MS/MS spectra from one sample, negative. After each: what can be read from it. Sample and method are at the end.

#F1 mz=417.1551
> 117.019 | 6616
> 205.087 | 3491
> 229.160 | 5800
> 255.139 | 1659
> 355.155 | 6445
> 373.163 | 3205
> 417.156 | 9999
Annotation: Ion formula probably C22H25O8-. (p = 0.68).
Peak formulas, by exact mass: 117.019 C4H5O4-; 205.087 C12H13O3-; 229.160 C16H21O-; 255.139 C17H19O2-; 355.155 C21H23O5- loss of CH2O3; 417.156 C22H25O8- precursor

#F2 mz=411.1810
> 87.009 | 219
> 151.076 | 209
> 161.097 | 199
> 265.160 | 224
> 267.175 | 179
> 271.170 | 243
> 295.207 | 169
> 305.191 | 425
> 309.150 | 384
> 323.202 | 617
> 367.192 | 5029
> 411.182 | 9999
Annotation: Composition C24H27O6-; not identified further. (p = 1.00).
Peak formulas, by exact mass: 87.009 C3H3O3-; 151.076 C9H11O2-; 265.160 C19H21O-; 271.170 C18H23O2-; 305.191 C22H25O-; 309.150 C20H21O3-; 323.202 C22H27O2- loss of C2O4; 367.192 C23H27O4- loss of CO2; 411.182 C24H27O6- precursor

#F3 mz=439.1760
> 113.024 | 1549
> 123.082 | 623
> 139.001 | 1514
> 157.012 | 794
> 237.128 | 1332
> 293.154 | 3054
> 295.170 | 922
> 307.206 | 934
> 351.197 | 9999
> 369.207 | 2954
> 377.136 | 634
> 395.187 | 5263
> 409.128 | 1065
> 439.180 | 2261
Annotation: Composition C25H27O7-; not identified further. (p = 0.98).
Peak formulas, by exact mass: 113.024 C5H5O3-; 123.082 C8H11O-; 237.128 C17H17O-; 293.154 C20H21O2-; 295.170 C20H23O2-; 307.206 C22H27O-; 351.197 C23H27O3- loss of C2O4; 395.187 C24H27O5- loss of CO2; 439.180 C25H27O7- precursor

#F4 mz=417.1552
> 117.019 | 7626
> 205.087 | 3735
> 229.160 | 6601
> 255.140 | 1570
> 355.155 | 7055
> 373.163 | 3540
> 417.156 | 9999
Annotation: Ion formula probably C22H25O8-. (p = 0.68).
Peak formulas, by exact mass: 117.019 C4H5O4-; 205.087 C12H13O3-; 229.160 C16H21O-; 255.140 C17H19O2-; 355.155 C21H23O5- loss of CH2O3; 417.156 C22H25O8- precursor

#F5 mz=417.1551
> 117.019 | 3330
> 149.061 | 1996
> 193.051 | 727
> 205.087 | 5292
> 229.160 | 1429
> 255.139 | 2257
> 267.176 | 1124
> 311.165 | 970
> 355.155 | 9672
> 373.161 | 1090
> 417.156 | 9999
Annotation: Composition C22H25O8-; not identified further. (p = 0.98).
Peak formulas, by exact mass: 117.019 C4H5O4-; 149.061 C9H9O2-; 193.051 C10H9O4-; 205.087 C12H13O3-; 229.160 C16H21O-; 255.139 C17H19O2-; 267.176 C19H23O-; 311.165 C20H23O3-; 355.155 C21H23O5- loss of CH2O3; 417.156 C22H25O8- precursor

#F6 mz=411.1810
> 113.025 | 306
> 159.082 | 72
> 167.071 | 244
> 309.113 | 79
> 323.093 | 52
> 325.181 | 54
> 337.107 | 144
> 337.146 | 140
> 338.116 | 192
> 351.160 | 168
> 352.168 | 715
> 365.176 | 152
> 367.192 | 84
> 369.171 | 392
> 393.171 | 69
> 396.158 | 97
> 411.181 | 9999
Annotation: Composition C24H27O6-; not identified further. (p = 1.00).
Peak formulas, by exact mass: 113.025 C5H5O3-; 159.082 C11H11O-; 167.071 C9H11O3-; 309.113 C19H17O4-; 323.093 C19H15O5- loss of C5H12O; 325.181 C21H25O3- loss of C3H2O3; 337.107 C20H17O5- loss of C4H10O; 337.146 C21H21O4- loss of C3H6O2; 338.116 C20H18O5-•; 351.160 C22H23O4- loss of C2H4O2; 352.168 C22H24O4-•; 365.176 C23H25O4- loss of CH2O2; 367.192 C23H27O4- loss of CO2; 369.171 C22H25O5- loss of C2H2O; 393.171 C24H25O5- loss of H2O; 396.158 C23H24O6-•; 411.181 C24H27O6- precursor

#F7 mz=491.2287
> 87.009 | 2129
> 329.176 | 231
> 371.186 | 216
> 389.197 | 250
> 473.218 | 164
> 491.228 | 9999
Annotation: Composition C26H35O9-; not identified further. (p = 1.00).
Peak formulas, by exact mass: 87.009 C3H3O3-; 329.176 C20H25O4-; 371.186 C22H27O5-; 389.197 C22H29O6-; 473.218 C26H33O8- loss of H2O; 491.228 C26H35O9- precursor

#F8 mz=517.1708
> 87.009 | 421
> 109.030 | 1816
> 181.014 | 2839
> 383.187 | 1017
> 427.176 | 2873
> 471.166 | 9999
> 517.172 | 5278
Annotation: Composition C26H29O11-; not identified further. (p = 0.98).
Peak formulas, by exact mass: 87.009 C3H3O3-; 109.030 C6H5O2-; 181.014 C8H5O5-; 383.187 C23H27O5-; 427.176 C24H27O7- loss of C2H2O4; 471.166 C25H27O9- loss of CH2O2; 517.172 C26H29O11- precursor

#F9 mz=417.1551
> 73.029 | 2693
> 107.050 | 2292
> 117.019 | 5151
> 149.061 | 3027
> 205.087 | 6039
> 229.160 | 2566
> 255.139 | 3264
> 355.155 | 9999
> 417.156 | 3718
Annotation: Composition C22H25O8-; not identified further. (p = 0.98).
Peak formulas, by exact mass: 73.029 C3H5O2-; 107.050 C7H7O-; 117.019 C4H5O4-; 149.061 C9H9O2-; 205.087 C12H13O3-; 229.160 C16H21O-; 255.139 C17H19O2-; 355.155 C21H23O5- loss of CH2O3; 417.156 C22H25O8- precursor

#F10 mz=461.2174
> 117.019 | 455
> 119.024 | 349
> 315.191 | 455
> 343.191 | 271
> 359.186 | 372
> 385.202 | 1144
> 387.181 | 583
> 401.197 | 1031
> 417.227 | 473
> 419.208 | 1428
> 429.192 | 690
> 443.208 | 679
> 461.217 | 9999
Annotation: Composition C25H33O8-; not identified further. (p = 0.99).
Peak formulas, by exact mass: 117.019 C4H5O4-; 343.191 C21H27O4-; 359.186 C21H27O5-; 385.202 C23H29O5- loss of C2H4O3; 387.181 C22H27O6- loss of C3H6O2; 401.197 C23H29O6- loss of C2H4O2; 419.208 C23H31O7- loss of C2H2O; 429.192 C24H29O7- loss of CH4O; 443.208 C25H31O7- loss of H2O; 461.217 C25H33O8- precursor

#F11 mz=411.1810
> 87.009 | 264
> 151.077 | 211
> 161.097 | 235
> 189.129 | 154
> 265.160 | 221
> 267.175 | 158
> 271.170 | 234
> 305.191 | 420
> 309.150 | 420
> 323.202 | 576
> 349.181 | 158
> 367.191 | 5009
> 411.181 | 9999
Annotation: Composition C24H27O6-; not identified further. (p = 1.00).
Peak formulas, by exact mass: 87.009 C3H3O3-; 151.077 C9H11O2-; 161.097 C11H13O-; 265.160 C19H21O-; 271.170 C18H23O2-; 305.191 C22H25O-; 309.150 C20H21O3-; 323.202 C22H27O2- loss of C2O4; 367.191 C23H27O4- loss of CO2; 411.181 C24H27O6- precursor

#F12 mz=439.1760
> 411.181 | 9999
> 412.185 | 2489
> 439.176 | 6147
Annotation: Likely formula C25H28O7 ([M-H]-, ion C25H27O7-). Likely class: Flavonoids. (p = 0.91).
Peak formulas, by exact mass: 411.181 C24H27O6- loss of CO; 439.176 C25H27O7- precursor

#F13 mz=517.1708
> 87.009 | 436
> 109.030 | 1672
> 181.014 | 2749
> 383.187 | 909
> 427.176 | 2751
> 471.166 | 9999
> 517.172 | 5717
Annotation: Composition C26H29O11-; not identified further. (p = 0.98).
Peak formulas, by exact mass: 87.009 C3H3O3-; 109.030 C6H5O2-; 181.014 C8H5O5-; 383.187 C23H27O5-; 427.176 C24H27O7- loss of C2H2O4; 471.166 C25H27O9- loss of CH2O2; 517.172 C26H29O11- precursor

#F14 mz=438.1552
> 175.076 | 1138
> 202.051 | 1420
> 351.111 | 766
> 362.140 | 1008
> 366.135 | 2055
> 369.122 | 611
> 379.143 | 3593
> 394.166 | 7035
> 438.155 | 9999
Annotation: Likely formula C24H25NO7 ([M-H]-, ion C24H24NO7-). (p = 0.93).
Peak formulas, by exact mass: 175.076 C11H11O2-; 202.051 C11H8NO3-; 351.111 C20H17NO5-•; 362.140 C22H20NO4- loss of C2H4O3; 366.135 C21H20NO5- loss of C3H4O2; 379.143 C22H21NO5-•; 394.166 C23H24NO5- loss of CO2; 438.155 C24H24NO7- precursor

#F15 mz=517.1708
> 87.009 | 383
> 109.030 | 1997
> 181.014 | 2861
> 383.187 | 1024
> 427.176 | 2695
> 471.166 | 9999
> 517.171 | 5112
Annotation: Composition C26H29O11-; not identified further. (p = 0.98).
Peak formulas, by exact mass: 109.030 C6H5O2-; 181.014 C8H5O5-; 383.187 C23H27O5-; 427.176 C24H27O7- loss of C2H2O4; 471.166 C25H27O9- loss of CH2O2; 517.171 C26H29O11- precursor

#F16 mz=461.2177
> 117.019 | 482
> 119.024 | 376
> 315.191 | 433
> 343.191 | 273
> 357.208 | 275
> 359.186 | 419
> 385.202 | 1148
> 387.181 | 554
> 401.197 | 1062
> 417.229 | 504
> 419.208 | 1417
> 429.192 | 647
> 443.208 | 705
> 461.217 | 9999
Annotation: Composition C25H33O8-; not identified further. (p = 0.99).
Peak formulas, by exact mass: 117.019 C4H5O4-; 343.191 C21H27O4-; 357.208 C22H29O4-; 385.202 C23H29O5- loss of C2H4O3; 387.181 C22H27O6- loss of C3H6O2; 401.197 C23H29O6- loss of C2H4O2; 417.229 C24H33O6- loss of CO2; 419.208 C23H31O7- loss of C2H2O; 429.192 C24H29O7- loss of CH4O; 443.208 C25H31O7- loss of H2O; 461.217 C25H33O8- precursor

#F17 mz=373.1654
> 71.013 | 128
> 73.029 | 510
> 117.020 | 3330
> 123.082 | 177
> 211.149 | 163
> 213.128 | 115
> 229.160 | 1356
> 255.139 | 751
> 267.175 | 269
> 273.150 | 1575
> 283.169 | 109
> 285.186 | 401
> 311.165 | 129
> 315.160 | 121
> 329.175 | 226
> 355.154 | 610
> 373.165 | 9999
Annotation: Composition C21H25O6-; not identified further. (p = 1.00).
Peak formulas, by exact mass: 73.029 C3H5O2-; 117.020 C4H5O4-; 123.082 C8H11O-; 211.149 C16H19-; 229.160 C16H21O-; 255.139 C17H19O2-; 267.175 C19H23O-; 273.150 C17H21O3-; 285.186 C19H25O2- loss of C2O4; 373.165 C21H25O6- precursor

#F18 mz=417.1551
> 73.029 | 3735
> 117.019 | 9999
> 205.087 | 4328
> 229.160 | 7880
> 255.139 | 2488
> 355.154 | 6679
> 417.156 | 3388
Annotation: Composition C22H25O8-; not identified further. (p = 0.98).
Peak formulas, by exact mass: 73.029 C3H5O2-; 117.019 C4H5O4-; 205.087 C12H13O3-; 229.160 C16H21O-; 255.139 C17H19O2-; 355.154 C21H23O5- loss of CH2O3; 417.156 C22H25O8- precursor
